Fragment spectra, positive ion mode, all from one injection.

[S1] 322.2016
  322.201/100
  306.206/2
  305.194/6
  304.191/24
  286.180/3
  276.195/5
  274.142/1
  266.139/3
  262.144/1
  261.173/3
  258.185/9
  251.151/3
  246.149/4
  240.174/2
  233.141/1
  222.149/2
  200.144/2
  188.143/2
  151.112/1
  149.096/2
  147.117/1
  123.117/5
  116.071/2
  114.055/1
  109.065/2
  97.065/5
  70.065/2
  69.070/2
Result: Likely formula C18H27NO4 ([M+H]+, ion C18H28NO4+). (p = 0.84). It comes off at 60 s.
Assigned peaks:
  69.070 = C5H9+
  70.065 = C4H8N+
  97.065 = C6H9O+
  109.065 = C7H9O+
  114.055 = C5H8NO2+
  116.071 = C5H10NO2+
  123.117 = C9H15+
  147.117 = C11H15+
  149.096 = C10H13O+
  151.112 = C10H15O+
  188.143 = C13H18N+
  200.144 = C14H18N+
  222.149 = C13H20NO2+
  240.174 = C17H22N+
  246.149 = C15H20NO2+
  251.151 = C14H21NO3+•
  258.185 = C17H24NO+
  261.173 = C16H23NO2+•
  262.144 = C15H20NO3+
  266.139 = C14H20NO4+
  276.195 = C17H26NO2+
  286.180 = C18H24NO2+
  304.191 = C18H26NO3+
  322.201 = C18H28NO4+ precursor

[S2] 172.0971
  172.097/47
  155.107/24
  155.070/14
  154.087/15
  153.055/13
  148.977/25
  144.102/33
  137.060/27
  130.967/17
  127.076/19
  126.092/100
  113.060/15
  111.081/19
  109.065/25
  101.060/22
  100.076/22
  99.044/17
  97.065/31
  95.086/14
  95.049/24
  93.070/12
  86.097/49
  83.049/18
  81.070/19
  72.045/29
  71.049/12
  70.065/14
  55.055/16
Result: The ion is C8H14NO3+. (p = 0.99). It comes off at 36 s.
Assigned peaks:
  55.055 = C4H7+
  70.065 = C4H8N+
  71.049 = C4H7O+
  72.045 = C3H6NO+
  81.070 = C6H9+
  83.049 = C5H7O+
  86.097 = C5H12N+
  93.070 = C7H9+
  95.049 = C6H7O+
  95.086 = C7H11+
  97.065 = C6H9O+
  99.044 = C5H7O2+
  100.076 = C5H10NO+
  101.060 = C5H9O2+
  109.065 = C7H9O+
  111.081 = C7H11O+
  113.060 = C6H9O2+
  126.092 = C7H12NO+
  127.076 = C7H11O2+
  137.060 = C8H9O2+
  144.102 = C7H14NO2+
  154.087 = C8H12NO2+
  155.070 = C8H11O3+
  172.097 = C8H14NO3+ precursor

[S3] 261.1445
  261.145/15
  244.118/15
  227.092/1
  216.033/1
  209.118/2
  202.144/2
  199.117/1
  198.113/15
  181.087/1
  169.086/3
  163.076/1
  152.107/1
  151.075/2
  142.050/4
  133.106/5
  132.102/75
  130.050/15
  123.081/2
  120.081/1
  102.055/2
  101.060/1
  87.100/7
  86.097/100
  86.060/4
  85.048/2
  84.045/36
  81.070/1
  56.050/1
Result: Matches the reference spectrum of gamma-Glutamylleucine. Formula C11H20N2O5, ion [M+H]+, structure CC(C)CC(N=C(O)CCC(N)C(=O)O)C(=O)O. Isomers are not excluded. Class: Carboxylic acids and derivatives. It comes off at 74 s.
Assigned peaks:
  56.050 = C3H6N+
  84.045 = C4H6NO+
  86.060 = C4H8NO+
  86.097 = C5H12N+
  102.055 = C4H8NO2+
  130.050 = C5H8NO3+
  132.102 = C6H14NO2+
  142.050 = C6H8NO3+
  152.107 = C9H14NO+
  169.086 = C9H13O3+
  198.113 = C10H16NO3+
  244.118 = C11H18NO5+
  261.145 = C11H21N2O5+ precursor

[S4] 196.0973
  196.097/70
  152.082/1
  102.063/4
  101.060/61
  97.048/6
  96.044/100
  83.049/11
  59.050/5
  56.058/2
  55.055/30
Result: The ion is C10H14NO3+. (p = 0.99). It comes off at 22 s.
Candidates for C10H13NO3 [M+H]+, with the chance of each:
  5-(4-oxo-1-pyridinyl)pentanoic acid, O=C(O)CCCCn1ccc(=O)cc1 0.14
  O=C([O-])CCCC[n+]1cccc(O)c1 (in silico) 0.03
  other 0.83
Assigned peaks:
  55.055 = C4H7+
  59.050 = C3H7O+
  83.049 = C5H7O+
  96.044 = C5H6NO+
  101.060 = C5H9O2+
  196.097 = C10H14NO3+ precursor

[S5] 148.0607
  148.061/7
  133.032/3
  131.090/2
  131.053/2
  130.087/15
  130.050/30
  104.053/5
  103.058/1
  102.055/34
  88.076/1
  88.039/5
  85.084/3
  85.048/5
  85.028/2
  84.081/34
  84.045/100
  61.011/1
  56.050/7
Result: C5H9NO4, [M+H]+: glutamic acid or an isomer (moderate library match). NC(CCC(=O)O)C(=O)O. (Organic acids and derivatives / Carboxylic acids and derivatives). It comes off at 16 s.
Assigned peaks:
  56.050 = C3H6N+
  84.045 = C4H6NO+
  85.028 = C4H5O2+
  102.055 = C4H8NO2+
  130.050 = C5H8NO3+
  148.061 = C5H10NO4+ precursor

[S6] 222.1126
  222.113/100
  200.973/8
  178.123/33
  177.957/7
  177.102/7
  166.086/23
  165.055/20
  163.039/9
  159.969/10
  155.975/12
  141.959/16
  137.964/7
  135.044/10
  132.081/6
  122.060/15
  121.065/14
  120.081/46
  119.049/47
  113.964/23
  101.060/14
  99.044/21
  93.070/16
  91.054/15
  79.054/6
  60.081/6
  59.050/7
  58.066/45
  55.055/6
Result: The ion is C12H16NO3+. (p = 1.00). It comes off at 62 s.
Assigned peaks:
  55.055 = C4H7+
  58.066 = C3H8N+
  59.050 = C3H7O+
  60.081 = C3H10N+
  79.054 = C6H7+
  91.054 = C7H7+
  93.070 = C7H9+
  99.044 = C5H7O2+
  101.060 = C5H9O2+
  119.049 = C8H7O+
  120.081 = C8H10N+
  121.065 = C8H9O+
  122.060 = C7H8NO+
  132.081 = C9H10N+
  135.044 = C8H7O2+
  163.039 = C9H7O3+
  165.055 = C9H9O3+
  166.086 = C9H12NO2+
  178.123 = C11H16NO+
  222.113 = C12H16NO3+ precursor

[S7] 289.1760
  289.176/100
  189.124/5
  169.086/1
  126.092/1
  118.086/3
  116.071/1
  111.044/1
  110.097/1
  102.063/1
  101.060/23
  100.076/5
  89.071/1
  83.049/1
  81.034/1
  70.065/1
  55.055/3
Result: The ion is C13H25N2O5+. (p = 1.00). It comes off at 55 s.
Assigned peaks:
  55.055 = C4H7+
  70.065 = C4H8N+
  83.049 = C5H7O+
  100.076 = C5H10NO+
  101.060 = C5H9O2+
  118.086 = C5H12NO2+
  189.124 = C8H17N2O3+
  289.176 = C13H25N2O5+ precursor

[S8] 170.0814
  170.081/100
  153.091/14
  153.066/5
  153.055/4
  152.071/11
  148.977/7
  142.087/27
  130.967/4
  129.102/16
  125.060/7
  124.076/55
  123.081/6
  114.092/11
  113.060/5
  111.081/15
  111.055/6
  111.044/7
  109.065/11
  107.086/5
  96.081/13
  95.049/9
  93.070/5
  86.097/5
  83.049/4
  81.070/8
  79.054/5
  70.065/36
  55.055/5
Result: The ion is C8H12NO3+. (p = 0.98). It comes off at 40 s.
Assigned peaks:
  55.055 = C4H7+
  70.065 = C4H8N+
  79.054 = C6H7+
  81.070 = C6H9+
  83.049 = C5H7O+
  86.097 = C5H12N+
  93.070 = C7H9+
  95.049 = C6H7O+
  96.081 = C6H10N+
  109.065 = C7H9O+
  111.044 = C6H7O2+
  111.081 = C7H11O+
  113.060 = C6H9O2+
  114.092 = C6H12NO+
  124.076 = C7H10NO+
  125.060 = C7H9O2+
  142.087 = C7H12NO2+
  152.071 = C8H10NO2+
  153.055 = C8H9O3+
  170.081 = C8H12NO3+ precursor

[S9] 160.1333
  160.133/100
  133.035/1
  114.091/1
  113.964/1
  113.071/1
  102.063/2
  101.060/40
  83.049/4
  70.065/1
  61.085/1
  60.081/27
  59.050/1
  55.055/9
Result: The ion is C8H18NO2+. (p = 1.00). It comes off at 17 s.
Assigned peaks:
  55.055 = C4H7+
  60.081 = C3H10N+
  83.049 = C5H7O+
  101.060 = C5H9O2+
  160.133 = C8H18NO2+ precursor

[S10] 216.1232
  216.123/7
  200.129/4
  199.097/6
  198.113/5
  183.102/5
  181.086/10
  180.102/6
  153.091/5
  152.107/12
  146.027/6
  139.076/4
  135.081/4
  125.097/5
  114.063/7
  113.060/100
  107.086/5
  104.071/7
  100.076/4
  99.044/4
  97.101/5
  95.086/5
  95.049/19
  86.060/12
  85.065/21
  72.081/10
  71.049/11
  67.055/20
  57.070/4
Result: The ion is C10H18NO4+. (p = 1.00). It comes off at 71 s.
Assigned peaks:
  67.055 = C5H7+
  71.049 = C4H7O+
  85.065 = C5H9O+
  95.049 = C6H7O+
  95.086 = C7H11+
  97.101 = C7H13+
  99.044 = C5H7O2+
  107.086 = C8H11+
  113.060 = C6H9O2+
  125.097 = C8H13O+
  135.081 = C9H11O+
  139.076 = C8H11O2+
  152.107 = C9H14NO+
  153.091 = C9H13O2+
  180.102 = C10H14NO2+
  181.086 = C10H13O3+
  198.113 = C10H16NO3+
  199.097 = C10H15O4+
  216.123 = C10H18NO4+ precursor

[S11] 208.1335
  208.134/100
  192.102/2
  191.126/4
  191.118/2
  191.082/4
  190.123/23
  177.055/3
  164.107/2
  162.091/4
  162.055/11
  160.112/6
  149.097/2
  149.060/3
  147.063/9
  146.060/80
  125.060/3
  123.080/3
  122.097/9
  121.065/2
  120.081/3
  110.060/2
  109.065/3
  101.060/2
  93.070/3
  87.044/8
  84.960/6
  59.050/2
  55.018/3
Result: The ion is C12H18NO2+. (p = 1.00). It comes off at 53 s.
Assigned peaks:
  55.018 = C3H3O+
  87.044 = C4H7O2+
  122.097 = C8H12N+
  146.060 = C9H8NO+
  160.112 = C11H14N+
  162.091 = C10H12NO+
  190.123 = C12H16NO+
  208.134 = C12H18NO2+ precursor

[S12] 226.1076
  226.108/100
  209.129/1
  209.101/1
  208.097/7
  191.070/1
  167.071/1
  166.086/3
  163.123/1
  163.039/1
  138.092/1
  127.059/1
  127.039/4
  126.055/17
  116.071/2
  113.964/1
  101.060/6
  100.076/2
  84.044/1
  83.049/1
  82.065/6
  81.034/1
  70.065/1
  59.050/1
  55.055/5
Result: Likely formula C11H15NO4 ([M+H]+, ion C11H16NO4+). (p = 0.74). It comes off at 50 s.
Assigned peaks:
  55.055 = C4H7+
  59.050 = C3H7O+
  70.065 = C4H8N+
  81.034 = C5H5O+
  82.065 = C5H8N+
  83.049 = C5H7O+
  84.044 = C4H6NO+
  100.076 = C5H10NO+
  101.060 = C5H9O2+
  116.071 = C5H10NO2+
  126.055 = C6H8NO2+
  127.039 = C6H7O3+
  138.092 = C8H12NO+
  163.039 = C9H7O3+
  166.086 = C9H12NO2+
  191.070 = C11H11O3+
  208.097 = C11H14NO3+
  226.108 = C11H16NO4+ precursor

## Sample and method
Species: Homo sapiens
MS platform: Q Exactive
Study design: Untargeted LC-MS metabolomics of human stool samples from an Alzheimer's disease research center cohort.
Run details: material: stool
Study: U19 Stanford ADRC Samples
